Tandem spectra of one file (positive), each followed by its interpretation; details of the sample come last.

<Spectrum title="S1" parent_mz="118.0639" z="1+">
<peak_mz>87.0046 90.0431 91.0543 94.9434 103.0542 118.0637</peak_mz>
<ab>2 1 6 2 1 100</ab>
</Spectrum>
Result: The ion is C8H8N+. Possibly formed in the source. Estimated probability 0.95. Eluted at 150 s.
Assigned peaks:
- 118.0637: C8H8N+ (precursor)
- 91.0543: C7H7+ (HCN lost)

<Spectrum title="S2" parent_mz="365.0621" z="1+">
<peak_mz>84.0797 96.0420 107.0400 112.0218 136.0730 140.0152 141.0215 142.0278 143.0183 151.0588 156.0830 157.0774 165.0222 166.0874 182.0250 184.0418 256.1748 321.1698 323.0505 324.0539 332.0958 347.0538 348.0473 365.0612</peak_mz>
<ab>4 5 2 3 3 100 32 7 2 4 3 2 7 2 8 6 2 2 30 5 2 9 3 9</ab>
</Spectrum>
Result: C16H17N2O4S2+; most likely C16H16N2O4S2 as [M+H]+. No structure assigned. Likely class: Benzene and substituted derivatives. Estimated probability 0.93. Eluted at 157 s.
Ranked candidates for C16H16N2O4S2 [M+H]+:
- CC(=O)Nc1ccc(O)c(SSc2cc(NC(C)=O)ccc2O)c1 30%
- CC(=O)Nc1ccc(SSc2ccc(NC(C)=O)c(O)c2)cc1O (in silico) 7%
- other 63%
Assigned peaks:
- 365.0612: C16H17N2O4S2+ (precursor)
- 323.0505: C14H15N2O3S2+ (C2H2O lost)
- 184.0418: C8H10NO2S+
- 182.0250: C8H8NO2S+
- 140.0152: C6H6NOS+
- 84.0797: C5H10N+

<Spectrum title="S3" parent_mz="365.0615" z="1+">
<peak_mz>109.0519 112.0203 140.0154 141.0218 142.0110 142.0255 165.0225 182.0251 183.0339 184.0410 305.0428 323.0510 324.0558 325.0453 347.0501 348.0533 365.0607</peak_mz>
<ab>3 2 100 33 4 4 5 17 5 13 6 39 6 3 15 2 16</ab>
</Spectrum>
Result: C16H17N2O4S2+; most likely C16H16N2O4S2 as [M+H]+. No structure assigned. Likely class: Benzene and substituted derivatives. Estimated probability 0.95. Eluted at 159 s.
Ranked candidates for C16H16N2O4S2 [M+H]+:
- CC(=O)Nc1ccc(O)c(SSc2cc(NC(C)=O)ccc2O)c1 30%
- CC(=O)Nc1ccc(SSc2ccc(NC(C)=O)c(O)c2)cc1O (in silico) 7%
- other 63%
Assigned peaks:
- 365.0607: C16H17N2O4S2+ (precursor)
- 347.0501: C16H15N2O3S2+ (H2O lost)
- 323.0510: C14H15N2O3S2+ (C2H2O lost)
- 184.0410: C8H10NO2S+
- 182.0251: C8H8NO2S+
- 140.0154: C6H6NOS+

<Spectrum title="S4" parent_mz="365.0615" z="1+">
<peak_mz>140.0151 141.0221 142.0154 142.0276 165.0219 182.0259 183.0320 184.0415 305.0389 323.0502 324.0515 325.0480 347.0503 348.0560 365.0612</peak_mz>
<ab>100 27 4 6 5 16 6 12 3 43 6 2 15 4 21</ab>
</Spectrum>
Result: C16H17N2O4S2+; most likely C16H16N2O4S2 as [M+H]+. No structure assigned. Likely class: Benzene and substituted derivatives. Estimated probability 0.96. Eluted at 160 s.
Ranked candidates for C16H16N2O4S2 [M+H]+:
- CC(=O)Nc1ccc(O)c(SSc2cc(NC(C)=O)ccc2O)c1 30%
- CC(=O)Nc1ccc(SSc2ccc(NC(C)=O)c(O)c2)cc1O (in silico) 7%
- other 63%
Assigned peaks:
- 365.0612: C16H17N2O4S2+ (precursor)
- 347.0503: C16H15N2O3S2+ (H2O lost)
- 323.0502: C14H15N2O3S2+ (C2H2O lost)
- 184.0415: C8H10NO2S+
- 182.0259: C8H8NO2S+
- 142.0154: C2H8NO4S+
- 140.0151: C6H6NOS+

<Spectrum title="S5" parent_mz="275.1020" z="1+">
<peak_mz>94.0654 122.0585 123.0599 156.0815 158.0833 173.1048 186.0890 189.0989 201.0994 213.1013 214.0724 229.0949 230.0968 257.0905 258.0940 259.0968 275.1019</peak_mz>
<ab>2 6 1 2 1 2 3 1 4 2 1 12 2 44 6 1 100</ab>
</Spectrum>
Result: C14H15N2O4+; most likely C14H14N2O4 as [M+H]+. No structure assigned. Likely class: Pyridines and derivatives. Estimated probability 0.95. Eluted at 170 s.
Assigned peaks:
- 275.1019: C14H15N2O4+ (precursor)
- 257.0905: C14H13N2O3+ (H2O lost)
- 229.0949: C13H13N2O2+ (CH2O2 lost)
- 213.1013: C13H13N2O+ (CH2O3 lost)
- 201.0994: C12H13N2O+ (C2H2O3 lost)
- 186.0890: C12H12NO+ (C2H3NO3 lost)
- 173.1048: C11H13N2+
- 122.0585: C7H8NO+

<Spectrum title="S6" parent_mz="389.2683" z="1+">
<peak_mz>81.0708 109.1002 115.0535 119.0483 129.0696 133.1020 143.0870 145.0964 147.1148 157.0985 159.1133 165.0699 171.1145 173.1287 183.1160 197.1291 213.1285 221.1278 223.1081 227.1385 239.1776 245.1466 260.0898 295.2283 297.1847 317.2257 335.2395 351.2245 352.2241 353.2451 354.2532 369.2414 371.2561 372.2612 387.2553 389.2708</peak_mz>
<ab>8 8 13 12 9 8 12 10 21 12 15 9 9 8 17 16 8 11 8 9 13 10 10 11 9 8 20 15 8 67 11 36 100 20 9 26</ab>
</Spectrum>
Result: The ion is C24H37O4+. Likely class: Steroids and steroid derivatives. Estimated probability 1.00. Eluted at 174 s.
Ranked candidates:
- CC(CCC(=O)O)C1CCC2C3C(O)C(O)C4CC(O)CCC4(C)C3CC(O)C12C as [M+H-2H2O]+ 6%
- 3,12-Diketocholanic acid, CC(CCC(=O)O)C1CCC2C3CCC4CC(=O)CCC4(C)C3CC(=O)C12C as [M+H]+ 4%
- other 90%
Assigned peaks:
- 371.2561: C24H35O3+ (H2O lost)
- 354.2532: C24H34O2+•
- 353.2451: C24H33O2+ (2 H2O lost)
- 317.2257: C24H29+ (H8O4 lost)
- 239.1776: C18H23+
- 183.1160: C14H15+
- 171.1145: C13H15+
- 147.1148: C11H15+
- 129.0696: C10H9+
- 119.0483: C8H7O+
- 115.0535: C9H7+
- 109.1002: C8H13+

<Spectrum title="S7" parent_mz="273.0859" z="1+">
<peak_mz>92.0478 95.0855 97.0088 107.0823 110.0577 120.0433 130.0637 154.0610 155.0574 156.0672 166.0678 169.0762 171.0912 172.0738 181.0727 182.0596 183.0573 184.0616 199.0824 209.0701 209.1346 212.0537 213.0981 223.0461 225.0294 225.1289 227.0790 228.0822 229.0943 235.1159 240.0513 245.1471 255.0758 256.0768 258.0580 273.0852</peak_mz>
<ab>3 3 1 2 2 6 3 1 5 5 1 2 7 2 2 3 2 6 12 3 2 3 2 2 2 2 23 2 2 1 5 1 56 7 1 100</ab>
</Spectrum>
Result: C14H13N2O4+; most likely C14H12N2O4 as [M+H]+. No structure assigned. Estimated probability 0.88. Eluted at 179 s.
Assigned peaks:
- 273.0852: C14H13N2O4+ (precursor)
- 255.0758: C14H11N2O3+ (H2O lost)
- 227.0790: C13H11N2O2+ (CH2O2 lost)
- 209.0701: C13H9N2O+ (CH2O2 + H2O lost)
- 184.0616: C11H8N2O+•
- 182.0596: C12H8NO+ (C2H5NO3 lost)
- 171.0912: C11H11N2+
- 130.0637: C9H8N+
- 120.0433: C7H6NO+
- 92.0478: C6H6N+

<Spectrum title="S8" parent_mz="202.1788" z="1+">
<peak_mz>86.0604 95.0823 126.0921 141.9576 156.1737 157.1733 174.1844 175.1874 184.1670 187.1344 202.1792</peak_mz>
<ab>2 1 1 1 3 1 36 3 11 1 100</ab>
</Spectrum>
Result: C11H24NO2+; most likely C11H23NO2 as [M+H]+. No structure assigned. Estimated probability 0.96. Eluted at 185 s.
Ranked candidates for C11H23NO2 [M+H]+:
- CCCCCCCCN(C=O)CCO (in silico) 18%
- other 82%
Assigned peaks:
- 202.1792: C11H24NO2+ (precursor)
- 184.1670: C11H22NO+ (H2O lost)
- 174.1844: C10H24NO+ (CO lost)
- 156.1737: C10H22N+ (CH2O2 lost)
- 86.0604: C4H8NO+

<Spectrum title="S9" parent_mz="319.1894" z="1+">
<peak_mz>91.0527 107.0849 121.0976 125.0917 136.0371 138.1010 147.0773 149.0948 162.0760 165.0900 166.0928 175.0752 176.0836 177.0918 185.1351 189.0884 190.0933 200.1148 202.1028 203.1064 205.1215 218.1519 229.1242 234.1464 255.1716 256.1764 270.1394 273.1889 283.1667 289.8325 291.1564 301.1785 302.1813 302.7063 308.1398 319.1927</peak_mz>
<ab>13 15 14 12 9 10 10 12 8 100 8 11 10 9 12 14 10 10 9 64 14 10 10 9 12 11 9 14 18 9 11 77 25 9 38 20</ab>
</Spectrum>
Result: The ion is C19H27O4+. Estimated probability 0.99. Eluted at 195 s.
Assigned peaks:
- 301.1785: C19H25O3+ (H2O lost)
- 291.1564: C17H23O4+ (C2H4 lost)
- 283.1667: C19H23O2+ (2 H2O lost)
- 255.1716: C18H23O+ (CH2O2 + H2O lost)
- 205.1215: C13H17O2+
- 203.1064: C13H15O2+
- 189.0884: C12H13O2+
- 175.0752: C11H11O2+
- 165.0900: C10H13O2+
- 149.0948: C10H13O+
- 107.0849: C8H11+
- 91.0527: C7H7+

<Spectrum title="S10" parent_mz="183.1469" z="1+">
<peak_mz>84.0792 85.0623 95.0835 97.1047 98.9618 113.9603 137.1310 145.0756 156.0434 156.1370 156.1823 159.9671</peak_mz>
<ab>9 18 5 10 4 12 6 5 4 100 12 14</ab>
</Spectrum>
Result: C10H19N2O+; most likely C10H18N2O as [M+H]+. No structure assigned. Estimated probability 0.92. Eluted at 198 s.
Assigned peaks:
- 156.1370: C9H18NO+ (HCN lost)
- 84.0792: C5H10N+ (C5H9NO lost)

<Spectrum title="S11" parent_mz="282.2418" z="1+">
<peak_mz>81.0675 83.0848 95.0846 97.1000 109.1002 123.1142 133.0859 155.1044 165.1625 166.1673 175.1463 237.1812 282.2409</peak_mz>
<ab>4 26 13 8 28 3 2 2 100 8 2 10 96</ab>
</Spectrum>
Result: The ion is C17H32NO2+. Likely class: Carboxylic acids and derivatives. Estimated probability 1.00. Eluted at 202 s.
Assigned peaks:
- 282.2409: C17H32NO2+ (precursor)
- 165.1625: C12H21+
- 109.1002: C8H13+
- 97.1000: C7H13+
- 95.0846: C7H11+
- 83.0848: C6H11+

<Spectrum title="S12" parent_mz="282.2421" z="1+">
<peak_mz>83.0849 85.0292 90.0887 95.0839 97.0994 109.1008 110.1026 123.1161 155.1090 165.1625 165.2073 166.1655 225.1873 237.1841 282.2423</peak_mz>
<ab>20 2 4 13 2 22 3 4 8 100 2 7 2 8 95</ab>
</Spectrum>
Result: The ion is C17H32NO2+. Likely class: Carboxylic acids and derivatives. Estimated probability 1.00. Eluted at 203 s.
Assigned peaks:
- 282.2423: C17H32NO2+ (precursor)
- 237.1841: C15H25O2+ (C2H7N lost)
- 165.1625: C12H21+
- 109.1008: C8H13+
- 95.0839: C7H11+
- 83.0849: C6H11+

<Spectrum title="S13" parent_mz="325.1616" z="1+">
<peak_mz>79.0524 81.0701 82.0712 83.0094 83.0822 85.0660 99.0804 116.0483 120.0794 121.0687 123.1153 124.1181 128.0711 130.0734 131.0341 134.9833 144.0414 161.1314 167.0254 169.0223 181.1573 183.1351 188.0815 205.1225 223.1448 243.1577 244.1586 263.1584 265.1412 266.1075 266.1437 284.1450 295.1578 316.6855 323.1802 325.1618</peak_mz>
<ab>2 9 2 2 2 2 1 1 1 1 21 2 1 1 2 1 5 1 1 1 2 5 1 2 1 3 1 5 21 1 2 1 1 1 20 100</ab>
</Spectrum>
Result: C15H26NaO6+; most likely C15H26O6 as [M+Na]+. No structure assigned. Estimated probability 0.94. Eluted at 203 s.
Ranked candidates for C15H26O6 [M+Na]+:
- 2,2-bis(acetyloxymethyl)heptyl acetate, CCCCCC(COC(C)=O)(COC(C)=O)COC(C)=O 8%
- (3,6-diacetyloxy-2,4-dimethylheptyl) acetate, CC(=O)OCC(C)C(OC(C)=O)C(C)CC(C)OC(C)=O 8%
- other 84%
Assigned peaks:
- 325.1618: C15H26NaO6+ (precursor)
- 265.1412: C15H21O4+ (H5NaO2 lost)
- 263.1584: C14H24NaO3+ (CH2O3 lost)
- 243.1577: C13H23O4+ (C2H3NaO2 lost)
- 183.1351: C9H20NaO2+
- 181.1573: C12H21O+
- 161.1314: C12H17+
- 123.1153: C9H15+
- 99.0804: C6H11O+
- 83.0094: C2H4NaO2+
- 81.0701: C6H9+

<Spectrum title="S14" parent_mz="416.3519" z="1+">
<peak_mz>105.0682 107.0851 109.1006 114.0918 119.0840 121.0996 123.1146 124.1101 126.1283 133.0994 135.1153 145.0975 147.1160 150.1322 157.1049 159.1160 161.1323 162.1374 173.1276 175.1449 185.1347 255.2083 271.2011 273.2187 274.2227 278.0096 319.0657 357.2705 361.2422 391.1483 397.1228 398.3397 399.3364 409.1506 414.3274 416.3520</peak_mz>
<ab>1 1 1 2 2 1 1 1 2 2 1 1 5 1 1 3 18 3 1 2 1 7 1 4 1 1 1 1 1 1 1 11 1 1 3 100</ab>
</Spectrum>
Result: C27H45NO2, [M+H]+: Tomatidine or an isomer (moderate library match). CC1CCC2(NC1)OC1CC3C4CCC5CC(O)CCC5(C)C4CCC3(C)C1C2C. (Lipids and lipid-like molecules / Steroids and steroid derivatives). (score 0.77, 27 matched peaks). Eluted at 204 s.
Assigned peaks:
- 416.3520: C27H46NO2+ (precursor)
- 398.3397: C27H44NO+ (H2O lost)
- 273.2187: C19H29O+
- 255.2083: C19H27+
- 161.1323: C12H17+
- 159.1160: C12H15+
- 147.1160: C11H15+
- 135.1153: C10H15+
- 133.0994: C10H13+
- 124.1101: C8H14N+
- 121.0996: C9H13+
- 119.0840: C9H11+
- 109.1006: C8H13+
- 107.0851: C8H11+
- 105.0682: C8H9+

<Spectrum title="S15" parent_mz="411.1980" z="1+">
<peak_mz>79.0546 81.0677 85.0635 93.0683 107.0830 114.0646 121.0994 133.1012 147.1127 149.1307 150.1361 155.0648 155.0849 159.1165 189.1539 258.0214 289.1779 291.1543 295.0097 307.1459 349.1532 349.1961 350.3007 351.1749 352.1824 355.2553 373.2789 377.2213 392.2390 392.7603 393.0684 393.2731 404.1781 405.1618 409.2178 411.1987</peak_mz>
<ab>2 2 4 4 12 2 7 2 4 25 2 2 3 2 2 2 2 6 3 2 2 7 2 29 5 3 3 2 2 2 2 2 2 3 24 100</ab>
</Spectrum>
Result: C19H32NaO8+; most likely C19H32O8 as [M+Na]+. No structure assigned. Likely class: Carboxylic acids and derivatives. Estimated probability 0.95. Eluted at 208 s.
Assigned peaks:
- 411.1987: C19H32NaO8+ (precursor)
- 351.1749: C17H28NaO6+ (C2H4O2 lost)
- 349.1961: C18H30NaO5+ (CH2O3 lost)
- 291.1543: C15H24NaO4+
- 289.1779: C18H25O3+
- 159.1165: C12H15+
- 155.0849: C12H11+
- 149.1307: C11H17+
- 133.1012: C10H13+
- 121.0994: C9H13+
- 93.0683: C7H9+
- 85.0635: C5H9O+
- 79.0546: C6H7+

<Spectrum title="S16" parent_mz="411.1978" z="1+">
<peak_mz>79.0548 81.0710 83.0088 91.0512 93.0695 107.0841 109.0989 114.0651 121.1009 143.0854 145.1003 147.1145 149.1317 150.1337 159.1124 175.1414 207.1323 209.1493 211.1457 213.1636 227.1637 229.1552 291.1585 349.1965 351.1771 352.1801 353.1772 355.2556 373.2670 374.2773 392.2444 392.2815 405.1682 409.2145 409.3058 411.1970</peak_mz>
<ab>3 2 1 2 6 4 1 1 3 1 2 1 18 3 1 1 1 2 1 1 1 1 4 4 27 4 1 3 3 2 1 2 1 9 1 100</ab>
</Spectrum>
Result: C19H32NaO8+; most likely C19H32O8 as [M+Na]+. No structure assigned. Likely class: Carboxylic acids and derivatives. Estimated probability 0.94. Eluted at 209 s.
Assigned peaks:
- 411.1970: C19H32NaO8+ (precursor)
- 349.1965: C18H30NaO5+ (CH2O3 lost)
- 291.1585: C17H23O4+
- 229.1552: C14H22NaO+
- 227.1637: C13H23O3+
- 213.1636: C16H21+
- 211.1457: C16H19+
- 209.1493: C11H22NaO2+
- 149.1317: C11H17+
- 145.1003: C11H13+
- 143.0854: C11H11+
- 121.1009: C9H13+
- 107.0841: C8H11+
- 93.0695: C7H9+
- 83.0088: C2H4NaO2+

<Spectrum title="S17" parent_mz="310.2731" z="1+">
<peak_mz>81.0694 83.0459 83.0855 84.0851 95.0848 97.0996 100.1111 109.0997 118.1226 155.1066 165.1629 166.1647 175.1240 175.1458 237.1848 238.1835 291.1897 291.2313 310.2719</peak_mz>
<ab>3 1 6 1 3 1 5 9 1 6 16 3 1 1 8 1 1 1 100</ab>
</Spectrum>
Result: Putatively dicyclomine (C19H35NO2, [M+H]+): CCN(CC)CCOC(=O)C1(C2CCCCC2)CCCCC1. Class: Organic acids and derivatives > Carboxylic acids and derivatives. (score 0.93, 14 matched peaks). Eluted at 212 s.
Assigned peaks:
- 310.2719: C19H36NO2+ (precursor)
- 165.1629: C12H21+
- 118.1226: C6H16NO+
- 109.0997: C8H13+
- 100.1111: C6H14N+
- 97.0996: C7H13+
- 95.0848: C7H11+
- 83.0855: C6H11+
- 81.0694: C6H9+

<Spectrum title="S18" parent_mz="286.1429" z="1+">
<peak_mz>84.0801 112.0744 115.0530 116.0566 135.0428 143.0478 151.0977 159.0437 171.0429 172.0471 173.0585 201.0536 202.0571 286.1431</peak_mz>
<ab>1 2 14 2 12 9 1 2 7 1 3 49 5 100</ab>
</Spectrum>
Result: [M+H]+ of Piperine (C17H19NO3); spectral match. O=C(C=CC=Cc1ccc2c(c1)OCO2)N1CCCCC1. Class: Alkaloids and derivatives. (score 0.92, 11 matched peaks). Eluted at 219 s.
Assigned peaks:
- 286.1431: C17H20NO3+ (precursor)
- 201.0536: C12H9O3+ (C5H11N lost)
- 173.0585: C11H9O2+
- 171.0429: C11H7O2+
- 159.0437: C10H7O2+
- 143.0478: C10H7O+
- 135.0428: C8H7O2+
- 115.0530: C9H7+
- 112.0744: C6H10NO+
- 84.0801: C5H10N+ tetrahydropyridinium (piperidine type)

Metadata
Source: Homo sapiens
Mass spectrometer: maXis
Material: feces (swab extract)
Extract: 90% ethanol
Project: AMG 500 09202016
